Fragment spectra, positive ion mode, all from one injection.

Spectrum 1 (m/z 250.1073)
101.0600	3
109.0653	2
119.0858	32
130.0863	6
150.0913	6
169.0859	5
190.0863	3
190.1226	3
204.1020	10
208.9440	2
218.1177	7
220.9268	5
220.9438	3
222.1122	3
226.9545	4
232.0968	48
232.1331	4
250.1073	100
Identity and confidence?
Composition C13H16NO4+; not identified further. (p = 0.99). It comes off at 180 s.
Peaks:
101.0600 = C5H9O2+
109.0653 = C7H9O+
119.0858 = C9H11+
130.0863 = C6H12NO2+
150.0913 = C9H12NO+
169.0859 = C9H13O3+ (loss of C4H3NO)
190.0863 = C11H12NO2+ (loss of C2H4O2)
204.1020 = C12H14NO2+ (loss of CH2O2)
222.1122 = C12H16NO3+ (loss of CO)
232.0968 = C13H14NO3+ (loss of H2O)
250.1073 = C13H16NO4+ (precursor)

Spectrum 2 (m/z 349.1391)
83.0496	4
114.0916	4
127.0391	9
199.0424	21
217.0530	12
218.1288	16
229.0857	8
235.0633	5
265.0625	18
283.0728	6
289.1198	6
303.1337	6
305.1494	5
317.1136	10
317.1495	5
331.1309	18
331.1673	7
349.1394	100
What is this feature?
Composition C17H21N2O6+; not identified further. (p = 0.94). It comes off at 180 s.
Peaks:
83.0496 = C5H7O+
114.0916 = C6H12NO+
127.0391 = C6H7O3+
229.0857 = C14H13O3+
235.0633 = C15H9NO2+•
283.0728 = C15H11N2O4+ (loss of C2H10O2)
289.1198 = C15H17N2O4+ (loss of C2H4O2)
303.1337 = C16H19N2O4+ (loss of CH2O2)
305.1494 = C16H21N2O4+ (loss of CO2)
317.1136 = C16H17N2O5+ (loss of CH4O)
349.1394 = C17H21N2O6+ (precursor)

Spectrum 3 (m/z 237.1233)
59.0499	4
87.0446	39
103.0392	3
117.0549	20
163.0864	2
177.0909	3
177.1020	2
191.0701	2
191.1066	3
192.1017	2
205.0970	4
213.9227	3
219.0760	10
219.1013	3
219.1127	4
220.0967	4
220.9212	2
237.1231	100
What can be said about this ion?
Composition C12H17N2O3+; not identified further. (p = 1.00). It comes off at 182 s.
Peaks:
59.0499 = C3H7O+
87.0446 = C4H7O2+
103.0392 = C4H7O3+
117.0549 = C5H9O3+
163.0864 = C9H11N2O+ (loss of C3H6O2)
177.0909 = C11H13O2+ (loss of CH4N2O)
177.1020 = C10H13N2O+ (loss of C2H4O2)
191.0701 = C11H11O3+ (loss of CH6N2)
192.1017 = C11H14NO2+ (loss of CH3NO)
205.0970 = C11H13N2O2+ (loss of CH4O)
219.1127 = C12H15N2O2+ (loss of H2O)
220.0967 = C12H14NO3+ (loss of NH3)
237.1231 = C12H17N2O3+ (precursor)

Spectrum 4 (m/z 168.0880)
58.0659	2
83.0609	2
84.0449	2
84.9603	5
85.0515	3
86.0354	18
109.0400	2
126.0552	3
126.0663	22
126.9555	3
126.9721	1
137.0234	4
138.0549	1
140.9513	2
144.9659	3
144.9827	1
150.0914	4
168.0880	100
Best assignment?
Ion C6H10N5O+, likely [M+H]+ of C6H9N5O; structure open. (p = 0.95). It comes off at 183 s.
Chance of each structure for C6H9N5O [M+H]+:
n-cyclopropylammeline, Nc1nc(O)nc(NC2CC2)n1, p=0.11
something else, p=0.89
Peaks:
58.0659 = C3H8N+
83.0609 = C4H7N2+ (loss of C2H3N3O)
84.0449 = C4H6NO+ (loss of C2H4N4)
109.0400 = C5H5N2O+ (loss of CH5N3)
126.0663 = C5H8N3O+ (loss of CH2N2)
168.0880 = C6H10N5O+ (precursor)

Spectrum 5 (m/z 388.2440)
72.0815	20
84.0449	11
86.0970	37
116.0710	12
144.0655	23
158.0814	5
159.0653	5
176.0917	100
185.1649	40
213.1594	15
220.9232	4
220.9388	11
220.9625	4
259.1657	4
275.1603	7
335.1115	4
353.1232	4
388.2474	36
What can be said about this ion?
Ion C18H34N3O6+, likely [M+H]+ of C18H33N3O6; structure open. (p = 0.96). It comes off at 183 s.
Peaks:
72.0815 = C4H10N+
84.0449 = C4H6NO+
86.0970 = C5H12N+
116.0710 = C5H10NO2+
144.0655 = C6H10NO3+
158.0814 = C7H12NO3+
159.0653 = C7H11O4+
176.0917 = C7H14NO4+
185.1649 = C10H21N2O+
213.1594 = C11H21N2O2+
259.1657 = C12H23N2O4+
275.1603 = C12H23N2O5+
388.2474 = C18H34N3O6+ (precursor)

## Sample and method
Study organism: Synechococcus and Environmental
Mass spectrometer: Q-Exactive HF
Preparation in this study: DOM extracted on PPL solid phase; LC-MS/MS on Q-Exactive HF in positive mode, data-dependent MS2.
Method: Q-Exactive HF, positive mode, MS2
Data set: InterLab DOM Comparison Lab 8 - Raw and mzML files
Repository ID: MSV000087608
